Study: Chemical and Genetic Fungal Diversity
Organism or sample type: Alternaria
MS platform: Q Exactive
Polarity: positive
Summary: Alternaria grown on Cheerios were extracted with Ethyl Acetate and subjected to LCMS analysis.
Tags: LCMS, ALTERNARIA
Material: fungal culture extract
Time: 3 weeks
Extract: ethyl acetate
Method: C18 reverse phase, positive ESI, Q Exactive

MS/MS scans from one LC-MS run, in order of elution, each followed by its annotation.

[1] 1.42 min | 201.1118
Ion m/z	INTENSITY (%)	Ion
71.049	15.1	C4H7O+
79.054	23.8	C6H7+
81.070	34.0	C6H9+
83.085	16.2	C6H11+
85.028	38.1	C4H5O2+
93.070	22.1	C7H9+
95.049	15.2	C6H7O+
95.085	46.2	C7H11+
97.065	18.7	C6H9O+
99.044	28.3	C5H7O2+
101.023	46.2	C4H5O3+
105.070	17.0	C8H9+ loss of C2H8O4
111.080	31.0	C7H11O+ loss of C3H6O3
113.059	20.7	C6H9O2+ loss of C4H8O2
119.085	19.9	C9H11+ loss of CH6O4
121.065	18.6	C8H9O+ loss of C2H8O3
123.080	94.3	C8H11O+ loss of C2H6O3
129.070	19.7	C10H9+ loss of H8O4
137.096	31.6	C9H13O+ loss of CH2O2 + H2O
139.075	76.9	C8H11O2+ loss of C2H6O2
141.091	100.0	C8H13O2+ loss of C2H4O2
142.094	16.4
143.085	36.6
144.080	60.7
147.080	17.3	C10H11O+ loss of 3 H2O
165.091	55.0	C10H13O2+ loss of 2 H2O
183.101	37.2	C10H15O3+ loss of H2O
201.112	37.3	C10H17O4+ precursor
Call: Composition C10H17O4+; not identified further. (p = 1.00)

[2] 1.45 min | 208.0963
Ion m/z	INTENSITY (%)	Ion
84.960	9.5
103.054	3.6	C8H7+
105.070	4.4	C8H9+
107.049	4.3	C7H7O+
120.081	10.2	C8H10N+ loss of C3H4O3
121.065	5.5	C8H9O+ loss of C3H5NO2
124.073	3.9
130.065	7.1	C9H8N+ loss of C2H6O3
131.049	4.7	C9H7O+ loss of C2H7NO2
133.052	4.9
133.065	9.0	C9H9O+ loss of C2H5NO2
135.044	8.2	C8H7O2+ loss of C3H7NO
143.997	4.7
148.039	41.9	C8H6NO2+ loss of C3H8O
148.075	24.9	C9H10NO+ loss of C2H4O2
149.023	5.5	C8H5O3+ loss of C3H9N
149.059	5.6	C9H9O2+ loss of C2H5NO
158.060	13.9	C10H8NO+ loss of CH6O2
159.044	4.0	C10H7O2+ loss of CH7NO
161.047	5.4
161.059	6.1	C10H9O2+ loss of CH5NO
162.054	4.2	C9H8NO2+ loss of C2H6O
163.075	6.4	C10H11O2+ loss of CH3NO
165.091	4.7	C10H13O2+ loss of HNCO
167.070	4.5	C9H11O3+ loss of C2H3N
176.070	59.4	C10H10NO2+ loss of CH4O
177.074	4.4
208.096	100.0	C11H14NO3+ precursor
Call: Composition C11H14NO3+; not identified further. (p = 1.00)

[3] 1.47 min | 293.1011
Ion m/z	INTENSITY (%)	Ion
201.091	6.2	C13H13O2+ loss of C2H4O4
211.075	4.2	C14H11O2+ loss of CH6O4
213.090	5.2	C14H13O2+ loss of CH4O4
229.085	22.8	C14H13O3+ loss of CH2O2 + H2O
231.101	4.9	C14H15O3+ loss of CH2O3
239.070	5.7	C15H11O3+ loss of 3 H2O
257.080	100.0	C15H13O4+ loss of 2 H2O
258.084	8.7
275.091	33.1	C15H15O5+ loss of H2O
293.103	4.4	C15H17O6+ precursor
Call: Level 3: C15H16O6 | [M+H]+ | Altenuene or isomer | COc1cc(O)c2c(c1)C1=CC(O)C(O)CC1(C)OC2=O. Belongs to Benzopyrans.

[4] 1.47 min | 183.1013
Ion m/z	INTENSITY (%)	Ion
55.018	12.8	C3H3O+
55.054	14.2	C4H7+
67.054	22.9	C5H7+
72.937	15.3
79.054	24.7	C6H7+
81.070	33.6	C6H9+
85.028	100.0	C4H5O2+ loss of C6H10O
91.054	15.6	C7H7+ loss of C3H8O3
93.070	29.0	C7H9+ loss of C3H6O3
95.049	19.4	C6H7O+ loss of C4H8O2
95.085	56.1	C7H11+ loss of C3H4O3
99.044	68.9	C5H7O2+ loss of C5H8O
101.023	18.9	C4H5O3+ loss of C6H10
105.070	28.0	C8H9+ loss of C2H6O3
107.049	28.5	C7H7O+ loss of C3H8O2
113.963	82.6
119.085	52.8	C9H11+ loss of CH2O2 + H2O
121.065	20.9	C8H9O+ loss of C2H6O2
123.080	64.5	C8H11O+ loss of C2H4O2
131.974	34.4
137.096	48.3	C9H13O+ loss of CH2O2
139.075	23.7	C8H11O2+ loss of C2H4O
141.958	23.3
147.080	42.6	C10H11O+ loss of 2 H2O
151.072	24.1
159.969	29.0
165.091	50.5	C10H13O2+ loss of H2O
183.101	61.0	C10H15O3+ precursor
Call: Composition C10H15O3+; not identified further. (p = 0.99)

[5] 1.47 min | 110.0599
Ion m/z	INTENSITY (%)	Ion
53.039	2.9	C4H5+ loss of C2H3NO
55.018	1.4	C3H3O+ loss of C3H5N
55.054	2.9	C4H7+ loss of C2HNO
65.039	5.2	C5H5+ loss of CH3NO
67.054	6.6	C5H7+ loss of HNCO
68.026	1.2
77.999	0.8
79.054	1.1
81.033	2.2	C5H5O+ loss of CH3N
81.070	3.0
82.065	1.6	C5H8N+ loss of CO
83.049	3.3	C5H7O+ loss of HCN
87.004	12.5
92.049	22.8	C6H6N+ loss of H2O
93.033	2.6	C6H5O+ loss of NH3
93.070	1.1
96.009	1.5
110.060	100.0	C6H8NO+ precursor
Call: Ion C6H8NO+, likely [M+H]+ of C6H7NO; structure open. (p = 0.96)

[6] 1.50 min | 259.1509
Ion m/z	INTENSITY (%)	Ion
151.072	20.5
165.088	100.0	C6H9N6+ loss of C3H10O3
166.092	3.0
195.098	71.4	C7H11N6O+ loss of C2H8O2
227.124	21.7	C8H15N6O2+ loss of CH4O
Call: Ion C9H19N6O3+, likely [M+H]+ of C9H18N6O3; structure open. Likely class: Triazines. (p = 0.97).
Structure candidates for C9H18N6O3 [M+H]+, most likely first: 0.45 COCNc1nc(NCOC)nc(NCOC)n1; 0.24 COCNc1nc(N)nc(N(COC)COC)n1; 0.31 not listed

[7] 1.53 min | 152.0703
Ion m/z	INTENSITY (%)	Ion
79.054	5.1	C6H7+ loss of C2H3NO2
107.049	4.4	C7H7O+ loss of CH3NO
110.060	100.0	C6H8NO+ loss of C2H2O
111.063	3.8
121.028	23.9	C7H5O2+ loss of CH5N
125.023	13.8
135.044	6.7	C8H7O2+ loss of NH3
135.091	4.2
152.070	7.6	C8H10NO2+ precursor
Call: Ion C8H10NO2+, likely [M+H]+ of C8H9NO2; structure open. Likely class: Benzene and substituted derivatives. (p = 0.97).
Structure candidates for C8H9NO2 [M+H]+, most likely first: 0.30 2-Acetamidophenol, CC(=O)Nc1ccccc1O; 0.25 Acetaminophen, CC(=O)Nc1ccc(O)cc1; 0.05 3-Acetamidophenol, CC(=O)Nc1cccc(O)c1; 0.04 N-[(E)-2-(furan-3-yl)ethenyl]acetamide, CC(=O)NC=Cc1ccoc1; 0.36 not listed

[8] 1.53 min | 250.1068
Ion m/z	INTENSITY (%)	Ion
105.070	13.7	C8H9+
112.039	97.7	C5H6NO2+
114.055	14.5	C5H8NO2+
133.065	30.1	C9H9O+
145.064	12.2	C10H9O+
147.080	17.4	C10H11O+
149.059	12.2	C9H9O2+
150.067	17.9	C9H10O2+•
151.075	13.7	C9H11O2+ loss of C4H5NO2
158.045	16.8	C6H8NO4+ loss of C7H8
159.080	16.8	C11H11O+ loss of C2H5NO3
161.059	63.5	C10H9O2+ loss of C3H7NO2
161.096	31.7	C11H13O+ loss of C2H3NO3
163.075	14.7	C10H11O2+ loss of C3H5NO2
176.107	29.6	C11H14NO+ loss of C2H2O3
178.086	42.6	C10H12NO2+ loss of C3H4O2
179.070	26.7	C10H11O3+ loss of C3H5NO
186.091	13.6	C12H12NO+ loss of CH2O2 + H2O
187.075	22.8	C12H11O2+ loss of CH5NO2
189.091	26.0	C12H13O2+ loss of CH3NO2
192.102	14.6	C11H14NO2+ loss of C2H2O2
204.101	94.8	C12H14NO2+ loss of CH2O2
205.085	20.7	C12H13O3+ loss of CH3NO
215.070	27.9	C13H11O3+ loss of H2O + NH3
222.112	27.7	C12H16NO3+ loss of CO
232.096	52.0	C13H14NO3+ loss of H2O
233.080	12.8	C13H13O4+ loss of NH3
250.107	100.0	C13H16NO4+ precursor
Call: Composition C13H16NO4+; not identified further. (p = 0.97)

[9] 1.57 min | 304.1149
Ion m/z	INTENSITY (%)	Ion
69.033	4.1	C4H5O+
113.059	100.0	C6H9O2+
114.063	3.2
230.091	3.0
231.099	3.0
238.083	4.9
256.094	3.2
257.069	3.3
272.089	17.8	C13H15NNaO4+ loss of CH4O
273.096	6.2
274.104	5.0	C13H17NNaO4+ loss of CH2O
304.115	65.7	C14H19NNaO5+ precursor
Call: Ion C14H19NNaO5+, likely [M+Na]+ of C14H19NO5; structure open. (p = 0.93)

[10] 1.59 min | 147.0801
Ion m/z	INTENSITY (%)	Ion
55.018	7.7	C3H3O+ loss of C7H8
79.054	1.2
91.054	26.7	C7H7+ loss of C3H4O
92.057	1.5
103.054	1.1
105.070	4.1	C8H9+ loss of C2H2O
107.049	6.3	C7H7O+ loss of C3H4
117.070	5.1	C9H9+ loss of CH2O
118.065	1.1
118.073	1.3
119.049	1.6	C8H7O+ loss of C2H4
119.085	34.2	C9H11+ loss of CO
120.089	2.4
129.070	6.1	C10H9+ loss of H2O
132.057	3.9	C9H8O+•
147.080	100.0	C10H11O+ precursor
Call: Composition C10H11O+; not identified further. (p = 1.00)

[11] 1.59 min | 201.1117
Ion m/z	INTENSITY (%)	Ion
56.965	16.3
67.054	20.8	C5H7+
79.054	21.7	C6H7+
81.070	28.7	C6H9+
83.085	14.7	C6H11+
85.028	30.6	C4H5O2+
93.070	19.5	C7H9+
95.049	27.0	C6H7O+
95.085	36.2	C7H11+
97.065	17.6	C6H9O+
99.044	26.0	C5H7O2+
101.023	41.2	C4H5O3+
105.070	15.1	C8H9+ loss of C2H8O4
107.049	10.9	C7H7O+ loss of C3H10O3
111.080	28.6	C7H11O+ loss of C3H6O3
113.059	12.9	C6H9O2+ loss of C4H8O2
119.085	23.1	C9H11+ loss of CH6O4
121.064	17.1	C8H9O+ loss of C2H8O3
123.080	71.3	C8H11O+ loss of C2H6O3
131.974	12.4
137.096	35.8	C9H13O+ loss of CH2O2 + H2O
139.075	100.0	C8H11O2+ loss of C2H6O2
141.091	61.6	C8H13O2+ loss of C2H4O2
147.080	20.9	C10H11O+ loss of 3 H2O
157.086	14.5	C8H13O3+ loss of C2H4O
165.091	77.7	C10H13O2+ loss of 2 H2O
183.101	68.7	C10H15O3+ loss of H2O
201.111	22.2	C10H17O4+ precursor
Call: Composition C10H17O4+; not identified further. (p = 0.96)

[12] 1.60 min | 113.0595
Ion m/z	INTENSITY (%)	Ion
53.002	3.1	C3HO+ loss of C3H8O
57.034	2.8	C3H5O+ loss of C3H4O
67.054	14.5	C5H7+ loss of CH2O2
68.049	4.8
69.033	59.6	C4H5O+ loss of C2H4O
69.070	4.5	C5H9+ loss of CO2
70.029	8.6
71.049	14.6	C4H7O+ loss of C2H2O
72.937	12.8
79.054	4.9
85.028	11.7	C4H5O2+ loss of C2H4
85.065	4.9	C5H9O+ loss of CO
90.947	9.0
95.013	3.3
95.049	9.5	C6H7O+ loss of H2O
95.085	3.0
96.008	4.2
96.080	6.8
97.065	2.0
108.958	3.5
113.059	100.0	C6H9O2+ precursor
Call: Composition C6H9O2+; not identified further. (p = 1.00).
Structure candidates for C6H10O3 [M+H-H2O]+, most likely first: 0.14 (Hydroxyethyl)methacrylate, C=C(C)C(=O)OCCO; 0.86 not listed

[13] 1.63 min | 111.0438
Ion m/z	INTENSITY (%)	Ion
53.039	2.5	C4H5+ loss of C2H2O2
55.018	14.3	C3H3O+ loss of C3H4O
55.054	19.8	C4H7+ loss of C2O2
65.039	17.3	C5H5+ loss of CH2O2
67.054	35.0	C5H7+ loss of CO2
68.026	3.2
68.049	4.5
68.058	2.3
69.033	1.5	C4H5O+ loss of C2H2O
69.070	1.3
77.999	1.2
81.033	3.1	C5H5O+ loss of CH2O
82.065	1.1
83.049	35.4	C5H7O+ loss of CO
84.052	1.1
87.004	16.9
88.004	2.3
91.054	1.6
92.049	8.1
93.033	13.3	C6H5O+ loss of H2O
93.070	3.8
94.029	1.7
96.009	2.0
96.020	1.2
97.009	1.8
111.044	100.0	C6H7O2+ precursor
Call: Composition C6H7O2+; not identified further. (p = 1.00)

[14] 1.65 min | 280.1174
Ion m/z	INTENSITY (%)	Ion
81.070	22.1	C6H9+
95.085	19.9	C7H11+
102.055	24.1	C4H8NO2+
105.070	56.2	C8H9+
131.049	19.6	C9H7O+
131.085	26.8	C10H11+
133.064	57.7	C9H9O+
148.039	45.8	C8H6NO2+
148.075	25.3	C9H10NO+
151.075	32.4	C9H11O2+
159.080	34.1	C11H11O+
161.059	100.0	C10H9O2+
161.095	29.6	C11H13O+
163.075	18.5	C10H11O2+
176.070	67.4	C10H10NO2+
177.054	26.6	C10H9O3+
179.070	54.6	C10H11O3+
187.075	28.7	C12H11O2+ loss of C2H7NO3
189.091	29.2	C12H13O2+ loss of C2H5NO3
192.065	38.0	C10H10NO3+ loss of C4H8O2
202.086	31.6	C12H12NO2+ loss of C2H6O3
208.096	94.4	C11H14NO3+ loss of C3H4O2
220.096	22.6	C12H14NO3+ loss of C2H4O2
239.059	18.9
248.091	29.3	C13H14NO4+ loss of CH4O
249.106	18.5
257.069	19.5
280.117	31.4	C14H18NO5+ precursor
Call: Composition C14H18NO5+; not identified further. (p = 0.99).
Structure candidates, most likely first: 0.32 C=C1C(O)C2(C(=O)N1OC)C(=CCC)C=CC(=O)C2O as [M+H]+; 0.08 CCC=C1C=CC(=O)C(O)C12C(=O)N(OC)C1(C)OC21 as [M+H]+; 0.04 CC=CC1C=CC(=O)C(O)C12C(=O)N(OC)C(C)(O)C2O as [M+H-H2O]+; 0.56 not listed

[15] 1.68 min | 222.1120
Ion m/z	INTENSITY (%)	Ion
60.045	5.7	C2H6NO+
79.054	4.8	C6H7+
82.065	7.0	C5H8N+
84.081	12.4	C5H10N+
86.060	10.8	C4H8NO+
91.054	7.8	C7H7+
96.081	9.4	C6H10N+
97.028	3.9
97.088	75.9
107.049	4.8	C7H7O+
107.085	8.6	C8H11+
117.070	17.6	C9H9+
119.085	9.6	C9H11+
120.081	9.8	C8H10N+
133.065	3.3
134.096	13.7	C9H12N+ loss of C3H4O3
135.080	45.6	C9H11O+ loss of C3H5NO2
136.075	4.3	C8H10NO+ loss of C4H6O2
138.055	5.0	C7H8NO2+ loss of C5H8O
139.099	15.7
145.065	18.0	C10H9O+ loss of C2H7NO2
152.107	3.5
162.091	40.4	C10H12NO+ loss of C2H4O2
163.075	29.7	C10H11O2+ loss of C2H5NO
180.102	100.0	C10H14NO2+ loss of C2H2O
181.105	5.0
222.112	64.1	C12H16NO3+ precursor
Call: Composition C12H16NO3+; not identified further. (p = 1.00)

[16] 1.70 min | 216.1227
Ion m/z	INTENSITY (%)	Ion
67.054	18.3	C5H7+
69.033	21.0	C4H5O+
71.049	21.4	C4H7O+
79.054	36.1	C6H7+
81.033	22.0	C5H5O+
83.049	40.9	C5H7O+
85.065	14.1	C5H9O+
93.033	26.0	C6H5O+
93.070	22.5	C7H9+
95.049	68.3	C6H7O+
97.028	14.2	C5H5O2+
97.065	16.1	C6H9O+
107.049	22.6	C7H7O+
107.085	38.2	C8H11+
111.044	33.3	C6H7O2+
113.059	16.6	C6H9O2+
117.070	21.8	C9H9+ loss of CH9NO4
121.028	15.0	C7H5O2+ loss of C3H13NO2
121.065	21.7	C8H9O+ loss of C2H9NO3
135.080	62.4	C9H11O+ loss of CH7NO3
137.059	35.8	C8H9O2+ loss of C2H9NO2
139.039	33.9	C7H7O3+ loss of C3H11NO
139.074	25.0
144.080	43.3
153.091	36.5	C9H13O2+ loss of CH5NO2
155.070	17.4	C8H11O3+ loss of C2H7NO
163.075	100.0	C10H11O2+ loss of 2 H2O + NH3
181.086	62.9	C10H13O3+ loss of H2O + NH3
Call: Composition C10H18NO4+; not identified further. (p = 1.00)

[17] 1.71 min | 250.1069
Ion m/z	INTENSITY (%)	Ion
56.965	13.4
67.054	9.0	C5H7+
72.044	9.0	C3H6NO+
81.070	10.4	C6H9+
112.039	56.6	C5H6NO2+
133.065	22.2	C9H9O+
135.044	10.1	C8H7O2+
137.060	10.1	C8H9O2+
145.065	10.2	C10H9O+
147.080	10.4	C10H11O+
149.059	14.3	C9H9O2+
150.067	23.8	C9H10O2+•
158.045	9.1	C6H8NO4+ loss of C7H8
161.059	44.0	C10H9O2+ loss of C3H7NO2
161.096	21.4	C11H13O+ loss of C2H3NO3
163.075	12.3	C10H11O2+ loss of C3H5NO2
177.091	9.0	C11H13O2+ loss of C2H3NO2
179.070	15.4	C10H11O3+ loss of C3H5NO
189.091	12.7	C12H13O2+ loss of CH3NO2
191.070	9.1	C11H11O3+ loss of C2H5NO
204.102	32.1	C12H14NO2+ loss of CH2O2
205.086	16.0	C12H13O3+ loss of CH3NO
219.088	14.5	C12H13NO3+•
222.112	9.0	C12H16NO3+ loss of CO
232.096	32.3	C13H14NO3+ loss of H2O
233.080	10.3	C13H13O4+ loss of NH3
237.043	12.5
250.107	100.0	C13H16NO4+ precursor
Call: Composition C13H16NO4+; not identified further. (p = 0.97)

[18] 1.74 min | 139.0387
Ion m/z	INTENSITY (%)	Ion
65.039	11.0	C5H5+ loss of C2H2O3
67.054	5.5	C5H7+ loss of C2O3
83.049	5.2	C5H7O+ loss of C2O2
93.033	11.2	C6H5O+ loss of CH2O2
93.070	5.7
95.049	19.4	C6H7O+ loss of CO2
97.028	7.5	C5H5O2+ loss of C2H2O
111.044	6.2	C6H7O2+ loss of CO
116.966	4.0
120.044	4.7
121.028	100.0	C7H5O2+ loss of H2O
122.031	5.4
139.039	12.1	C7H7O3+ precursor
Call: Composition C7H7O3+; not identified further. (p = 1.00)

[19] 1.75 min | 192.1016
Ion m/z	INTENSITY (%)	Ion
56.965	5.7
67.054	3.1	C5H7+
91.054	7.2	C7H7+
97.991	2.4
105.070	3.5	C8H9+ loss of C3H5NO2
115.054	13.7	C9H7+ loss of C2H7NO2
117.057	5.7
117.070	14.2	C9H9+ loss of C2H5NO2
118.065	4.3	C8H8N+ loss of C3H6O2
119.049	9.7	C8H7O+ loss of C3H7NO
132.044	63.5	C8H6NO+ loss of C3H8O
132.080	21.8	C9H10N+ loss of C2H4O2
133.065	2.9	C9H9O+ loss of C2H5NO
133.088	2.7
142.065	28.0	C10H8N+ loss of CH6O2
145.052	2.5
145.064	9.8	C10H9O+ loss of CH5NO
145.101	6.2
146.059	7.5	C9H8NO+ loss of C2H6O
147.044	2.6	C9H7O2+ loss of C2H7N
151.038	4.8
160.075	35.2	C10H10NO+ loss of CH4O
161.080	3.2
162.091	5.2	C10H12NO+ loss of CH2O
163.075	3.5	C10H11O2+ loss of CH3N
165.054	9.5
174.054	20.6
192.101	100.0	C11H14NO2+ precursor
Call: Composition C11H14NO2+; not identified further. (p = 0.98)

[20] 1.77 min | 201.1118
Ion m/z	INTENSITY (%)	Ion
56.965	20.9
62.060	22.6
67.054	28.8	C5H7+
79.054	33.7	C6H7+
81.070	24.7	C6H9+
83.085	26.5	C6H11+
85.028	55.4	C4H5O2+
93.070	30.9	C7H9+
95.049	27.7	C6H7O+
95.085	36.2	C7H11+
97.065	21.7	C6H9O+
99.044	41.7	C5H7O2+
101.023	82.9	C4H5O3+
105.070	20.8	C8H9+ loss of C2H8O4
111.080	46.5	C7H11O+ loss of C3H6O3
113.059	21.9	C6H9O2+ loss of C4H8O2
119.085	37.3	C9H11+ loss of CH6O4
121.065	22.6	C8H9O+ loss of C2H8O3
123.080	48.7	C8H11O+ loss of C2H6O3
131.974	23.4
137.096	62.5	C9H13O+ loss of CH2O2 + H2O
139.075	87.2	C8H11O2+ loss of C2H6O2
141.091	46.0	C8H13O2+ loss of C2H4O2
147.080	25.9	C10H11O+ loss of 3 H2O
157.086	26.3	C8H13O3+ loss of C2H4O
165.091	100.0	C10H13O2+ loss of 2 H2O
183.102	64.2	C10H15O3+ loss of H2O
201.112	30.5	C10H17O4+ precursor
Call: Composition C10H17O4+; not identified further. (p = 1.00)

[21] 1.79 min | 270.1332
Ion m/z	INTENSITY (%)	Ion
57.070	4.5	C4H9+
69.070	4.4	C5H9+
81.070	6.6	C6H9+
83.085	7.1	C6H11+
95.085	14.2	C7H11+
109.101	6.0	C8H13+
112.039	5.3	C5H6NO2+
114.055	6.0	C5H8NO2+
117.070	4.3	C9H9+
121.064	4.6	C8H9O+
126.055	9.8	C6H8NO2+
145.064	24.1	C10H9O+
145.101	9.5	C11H13+
147.080	4.4	C10H11O+
158.044	14.2	C6H8NO4+
161.096	5.4	C11H13O+
163.075	7.9	C10H11O2+
166.086	6.5	C9H12NO2+
167.143	7.4	C11H19O+
189.091	9.2	C12H13O2+ loss of CH7NO3
199.037	10.5
206.117	8.0	C12H16NO2+ loss of CH2O2 + H2O
213.051	6.1
216.101	7.7	C13H14NO2+ loss of 3 H2O
234.112	100.0	C13H16NO3+ loss of 2 H2O
235.116	5.8
252.123	12.4	C13H18NO4+ loss of H2O
270.135	7.3	C13H20NO5+ precursor
Call: Ion C13H20NO5+, likely [M+H]+ of C13H19NO5; structure open. (p = 0.88)

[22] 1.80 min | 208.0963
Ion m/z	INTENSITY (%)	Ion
84.959	3.4
103.054	2.9	C8H7+
105.070	3.0	C8H9+
107.049	3.0	C7H7O+
120.080	7.1	C8H10N+ loss of C3H4O3
130.065	7.4	C9H8N+ loss of C2H6O3
131.049	4.1	C9H7O+ loss of C2H7NO2
133.052	5.0
133.065	6.7	C9H9O+ loss of C2H5NO2
134.060	3.3	C8H8NO+ loss of C3H6O2
135.044	5.6	C8H7O2+ loss of C3H7NO
147.044	3.5	C9H7O2+ loss of C2H7NO
148.039	41.6	C8H6NO2+ loss of C3H8O
148.075	21.6	C9H10NO+ loss of C2H4O2
149.023	3.1	C8H5O3+ loss of C3H9N
149.046	3.2
149.059	2.2
158.060	12.7	C10H8NO+ loss of CH6O2
159.044	3.4	C10H7O2+ loss of CH7NO
161.047	5.7
161.059	5.2	C10H9O2+ loss of CH5NO
161.096	2.7
162.053	1.8
163.075	2.2
176.070	58.5	C10H10NO2+ loss of CH4O
177.074	3.8
178.086	2.8	C10H12NO2+ loss of CH2O
208.096	100.0	C11H14NO3+ precursor
Call: Composition C11H14NO3+; not identified further. (p = 1.00)
